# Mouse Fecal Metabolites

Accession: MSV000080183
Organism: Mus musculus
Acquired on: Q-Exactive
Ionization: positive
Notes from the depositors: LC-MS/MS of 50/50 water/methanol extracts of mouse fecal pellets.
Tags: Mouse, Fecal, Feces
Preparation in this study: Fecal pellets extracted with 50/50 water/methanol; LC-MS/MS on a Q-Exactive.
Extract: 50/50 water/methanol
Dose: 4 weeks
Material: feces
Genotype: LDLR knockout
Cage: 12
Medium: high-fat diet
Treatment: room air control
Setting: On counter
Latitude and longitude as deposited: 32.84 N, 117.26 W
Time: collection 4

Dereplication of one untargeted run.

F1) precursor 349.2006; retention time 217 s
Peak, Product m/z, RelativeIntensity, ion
1, 285.1844, 999, C19H25O2+ loss of CH2O2 + H2O
2, 303.1947, 886, C19H27O3+ loss of CH2O2
3, 331.1900, 589, C20H27O4+ loss of H2O
4, 267.1740, 540, C19H23O+ loss of CH6O4
5, 333.2054, 463, 
6, 109.1013, 412, C8H13+
7, 313.1792, 392, C20H25O3+ loss of 2 H2O
8, 147.1170, 388, C11H15+
9, 349.2006, 361, C20H29O5+ (precursor)
10, 269.1899, 323, C19H25O+ loss of CH4O4
11, 287.1993, 281, C19H27O2+ loss of CH2O3
12, 257.1899, 279, C18H25O+ loss of C2H4O4
13, 239.1794, 275, C18H23+
14, 107.0856, 263, C8H11+
15, 286.1876, 260, 
16, 119.0858, 250, C9H11+
17, 95.0855, 238, C7H11+
18, 305.2155, 230, 
Assignment: Composition C20H29O5+; not identified further.

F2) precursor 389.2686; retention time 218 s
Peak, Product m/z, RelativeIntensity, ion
1, 353.2473, 999, C24H33O2+ loss of 2 H2O
2, 371.2580, 661, C24H35O3+ loss of H2O
3, 95.0855, 429, C7H11+
4, 149.0234, 390, C8H5O3+
5, 211.1483, 381, C16H19+
6, 335.2364, 363, C24H31O+ loss of 3 H2O
7, 354.2502, 306, 
8, 355.2625, 248, 
9, 159.1168, 246, C12H15+
10, 372.2610, 221, 
11, 157.1012, 213, C12H13+
12, 389.2686, 211, C24H37O4+ (precursor)
13, 145.1014, 210, C11H13+
14, 81.0700, 207, C6H9+
15, 107.0855, 200, C8H11+
16, 121.1013, 194, 
17, 133.1014, 173, C10H13+
18, 270.1973, 171, C19H26O+•
Assignment: Composition C24H37O4+; not identified further. Likely class: Steroids and steroid derivatives.

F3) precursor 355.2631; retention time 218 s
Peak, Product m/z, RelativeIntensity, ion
1, 355.2630, 999, C24H35O2+ (precursor)
2, 213.1639, 251, C16H21+
3, 159.1168, 230, C12H15+
4, 81.0700, 213, C6H9+
5, 107.0855, 187, C8H11+
6, 133.1013, 169, C10H13+
7, 105.0699, 166, C8H9+
8, 145.1013, 165, C11H13+
9, 93.0699, 147, C7H9+
10, 95.0855, 124, C7H11+
11, 119.0856, 123, C9H11+
12, 161.1325, 121, C12H17+
13, 147.1169, 118, C11H15+
14, 121.1013, 117, 
15, 131.0857, 106, C10H11+
16, 173.1325, 90, C13H17+
17, 135.1169, 86, C10H15+
18, 199.1485, 84, C15H19+
Assignment: Composition C24H35O2+; not identified further. Likely class: Steroids and steroid derivatives.

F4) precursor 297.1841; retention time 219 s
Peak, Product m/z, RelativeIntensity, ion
1, 209.1327, 999, C16H17+ loss of C4H8O2
2, 251.1791, 808, C19H23+ loss of CH2O2
3, 297.1840, 466, C20H25O2+ (precursor)
4, 210.1360, 210, 
5, 252.1825, 208, 
6, 173.1326, 169, C13H17+
7, 167.0854, 83, C13H11+
8, 111.0441, 78, C6H7O2+
9, 181.1014, 74, C14H13+
10, 147.1171, 69, C11H15+
11, 237.1272, 69, C17H17O+ loss of C3H8O
12, 113.0598, 65, C6H9O2+
13, 131.0857, 62, C10H11+
14, 197.1329, 60, C15H17+
15, 195.1174, 56, C15H15+
16, 187.1485, 53, C14H19+
17, 253.1941, 53, C19H25+ loss of CO2
18, 143.0858, 52, C11H11+
Assignment: C20H25O2+; most likely C20H24O2 as [M+H]+. No structure assigned.
Ranked candidates for C20H24O2 [M+H]+: CC(C)c1ccc2c(c1)CCC1C3=C(CCC21C)C(=O)OC3 (0.44); something else (0.56)

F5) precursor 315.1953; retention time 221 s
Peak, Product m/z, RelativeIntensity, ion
1, 109.1013, 999, C8H13+
2, 269.1895, 901, C19H25O+ loss of CH2O2
3, 315.1954, 724, C20H27O3+ (precursor)
4, 147.0806, 584, C10H11O+
5, 251.1790, 553, C19H23+ loss of CH2O2 + H2O
6, 193.1227, 547, C12H17O2+
7, 147.1170, 527, C11H15+
8, 85.0285, 501, C4H5O2+
9, 271.2095, 431, 
10, 95.0855, 391, C7H11+
11, 211.1482, 374, C16H19+
12, 187.1119, 371, C13H15O+
13, 209.1327, 354, C16H17+
14, 253.1949, 349, C19H25+ loss of CH2O3
15, 241.1949, 324, C18H25+ loss of C2H2O3
16, 145.1014, 297, C11H13+
17, 119.0857, 294, C9H11+
18, 81.0700, 275, C6H9+
Assignment: C20H27O3+; most likely C20H26O3 as [M+H]+. No structure assigned. Likely class: Prenol lipids.

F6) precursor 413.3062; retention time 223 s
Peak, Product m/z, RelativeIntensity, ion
1, 95.0855, 999, C7H11+
2, 395.2947, 679, C27H39O2+ loss of H2O
3, 141.0913, 570, 
4, 413.3060, 423, C27H41O3+ (precursor)
5, 145.1014, 417, C11H13+
6, 159.1168, 404, C12H15+
7, 253.1947, 388, 
8, 81.0700, 383, C6H9+
9, 149.0963, 346, C10H13O+
10, 109.1013, 321, C8H13+
11, 121.1014, 310, 
12, 133.1013, 285, C10H13+
13, 107.0868, 281, 
14, 211.1485, 279, C16H19+
15, 271.2050, 278, C19H27O+
16, 147.1171, 278, C11H15+
17, 93.0700, 264, C7H9+
18, 396.2991, 264, 
Assignment: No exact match. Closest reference: 9-acetyl-17-hydroxy-10,14-dimethyl-20-oxahexacyclo[11.9.0.0<2,10>.0<4,9>.0<14, 19>.0<19,21>]docosane, CC(=O)C12CCCCC1CC1C3CC4OC45CC(O)CCC5(C)C3CCC12C ([M+H-H2O]+ 369.2788), shifted by +44.0262 (+C2H4O). Ion formula C27H41O3+. The link is tentative.

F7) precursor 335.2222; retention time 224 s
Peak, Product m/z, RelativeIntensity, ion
1, 165.0910, 999, C10H13O2+
2, 95.0855, 690, C7H11+
3, 81.0700, 683, C6H9+
4, 243.1377, 641, 
5, 261.1475, 632, C16H21O3+ loss of C4H10O
6, 271.2094, 592, 
7, 317.2166, 592, 
8, 107.0856, 552, C8H11+
9, 147.1171, 551, C11H15+
10, 93.0699, 539, C7H9+
11, 121.1014, 512, 
12, 131.0857, 480, C10H11+
13, 109.1013, 479, C8H13+
14, 133.1015, 466, C10H13+
15, 289.2196, 463, 
16, 271.1732, 444, 
17, 123.1169, 427, C9H15+
18, 105.0700, 426, C8H9+
Assignment: Composition C20H31O4+; not identified further.

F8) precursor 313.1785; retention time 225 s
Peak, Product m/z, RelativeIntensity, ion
1, 313.1793, 999, C20H25O3+ (precursor)
2, 267.1741, 221, C19H23O+ loss of CH2O2
3, 145.1013, 171, C11H13+
4, 249.1640, 137, C19H21+ loss of CH2O2 + H2O
5, 269.1938, 115, 
6, 81.0700, 107, C6H9+
7, 298.1553, 90, C19H22O3+•
8, 95.0855, 81, C7H11+
9, 209.1325, 78, C16H17+
10, 131.0858, 77, C10H11+
11, 159.1189, 72, 
12, 187.1119, 68, C13H15O+
13, 107.0856, 68, C8H11+
14, 251.1798, 65, C19H23+ loss of CH2O3
15, 147.0806, 65, C10H11O+
16, 147.1170, 63, C11H15+
17, 119.0856, 61, C9H11+
18, 109.1013, 60, C8H13+
Assignment: Composition C20H25O3+; not identified further.

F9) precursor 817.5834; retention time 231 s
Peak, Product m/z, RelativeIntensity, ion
1, 355.2631, 999, C24H35O2+
2, 373.2737, 660, C24H37O3+
3, 356.2665, 270, 
4, 374.2773, 184, 
5, 159.1170, 97, C12H15+
6, 337.2525, 82, C24H33O+
7, 213.1635, 77, C16H21+
8, 161.1326, 71, C12H17+
9, 145.1014, 69, C11H13+
10, 147.1171, 68, C11H15+
11, 81.0701, 59, C6H9+
12, 247.1689, 58, C16H23O2+
13, 133.1014, 58, C10H13+
14, 95.0855, 51, C7H11+
15, 313.2207, 47, 
16, 199.1480, 45, C15H19+
17, 121.1013, 45, 
18, 107.0867, 44, C8H11+
Assignment: Composition C48H81O10+; not identified further. Likely class: Steroids and steroid derivatives.
Ranked candidates for C24H40O5 [2M+H]+: cholic acid, CC(CCC(=O)O)C1CCC2C3C(O)CC4CC(O)CCC4(C)C3CC(O)C12C (0.30); something else (0.70)

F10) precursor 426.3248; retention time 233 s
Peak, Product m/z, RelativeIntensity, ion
1, 355.2630, 999, C24H35O2+ loss of H9NO3
2, 373.2737, 673, C24H37O3+ loss of 2 H2O + NH3
3, 356.2664, 323, 
4, 374.2773, 211, 
5, 165.0911, 170, C10H13O2+
6, 159.1167, 157, C12H15+
7, 147.1169, 127, C11H15+
8, 81.0700, 127, C6H9+
9, 107.0856, 125, C8H11+
10, 95.0855, 116, C7H11+
11, 161.1325, 115, C12H17+
12, 145.1015, 107, C11H13+
13, 133.1013, 105, C10H13+
14, 337.2523, 104, C24H33O+ loss of H11NO4
15, 121.1012, 104, 
16, 353.2476, 101, 
17, 135.1171, 96, C10H15+
18, 213.1639, 96, C16H21+
Assignment: cholic acid, CC(CCC(=O)O)C1CCC2C3C(O)CC4CC(O)CCC4(C)C3CC(O)C12C or a close isomer (C24H40O5, [M+NH4]+). Likely class: Steroids and steroid derivatives.
Ranked candidates for C24H40O5 [M+NH4]+: cholic acid, CC(CCC(=O)O)C1CCC2C3C(O)CC4CC(O)CCC4(C)C3CC(O)C12C (0.44); Muricholic acid, CC(CCC(=O)O)C1CCC2C3C(O)C(O)C4CC(O)CCC4(C)C3CCC12C (0.10); CC(CCC(=O)O)C1C(O)CC2C3C(O)CC4CCCCC4(C)C3CC(O)C21C (0.07); CC(CCC(=O)O)C1CC(O)C2C3CCC4CC(O)CCC4(C)C3C(O)CC12C (0.05); 1,3,12-Trihydroxycholan-24-oic acid, CC(CCC(=O)O)C1CCC2C3CCC4CC(O)CC(O)C4(C)C3CC(O)C12C (0.04); something else (0.30)

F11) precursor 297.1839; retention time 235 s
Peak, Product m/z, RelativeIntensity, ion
1, 297.1843, 999, C20H25O2+ (precursor)
2, 145.1014, 599, C11H13+
3, 149.1327, 368, C11H17+
4, 251.1793, 283, C19H23+ loss of CH2O2
5, 205.1589, 203, C14H21O+ loss of C6H4O
6, 195.1172, 167, C15H15+
7, 107.0856, 163, C8H11+
8, 223.1690, 159, 
9, 93.0699, 154, C7H9+
10, 236.1559, 152, C18H20+•
11, 147.1171, 141, C11H15+
12, 282.1610, 135, C19H22O2+•
13, 95.0856, 115, C7H11+
14, 57.0340, 107, C3H5O+
15, 209.1326, 97, C16H17+ loss of C4H8O2
16, 121.1014, 95, 
17, 131.0858, 94, C10H11+
18, 187.1484, 87, C14H19+
Assignment: Composition C20H25O2+; not identified further. Likely class: Prenol lipids.

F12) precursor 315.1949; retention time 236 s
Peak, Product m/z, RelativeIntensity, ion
1, 315.1951, 999, C20H27O3+ (precursor)
2, 269.1895, 281, C19H25O+ loss of CH2O2
3, 145.1013, 271, C11H13+
4, 297.1845, 257, C20H25O2+ loss of H2O
5, 251.1791, 233, C19H23+ loss of CH2O2 + H2O
6, 195.1171, 130, C15H15+
7, 191.1069, 82, C12H15O2+
8, 298.1880, 72, 
9, 270.1930, 66, 
10, 209.1326, 58, C16H17+
11, 252.1822, 57, 
12, 211.1481, 57, C16H19+
13, 157.1011, 55, C12H13+
14, 95.0855, 52, C7H11+
15, 93.0699, 51, C7H9+
16, 131.0857, 42, C10H11+
17, 171.1168, 42, C13H15+
18, 119.0857, 41, C9H11+
Assignment: Composition C20H27O3+; not identified further. Likely class: Prenol lipids.
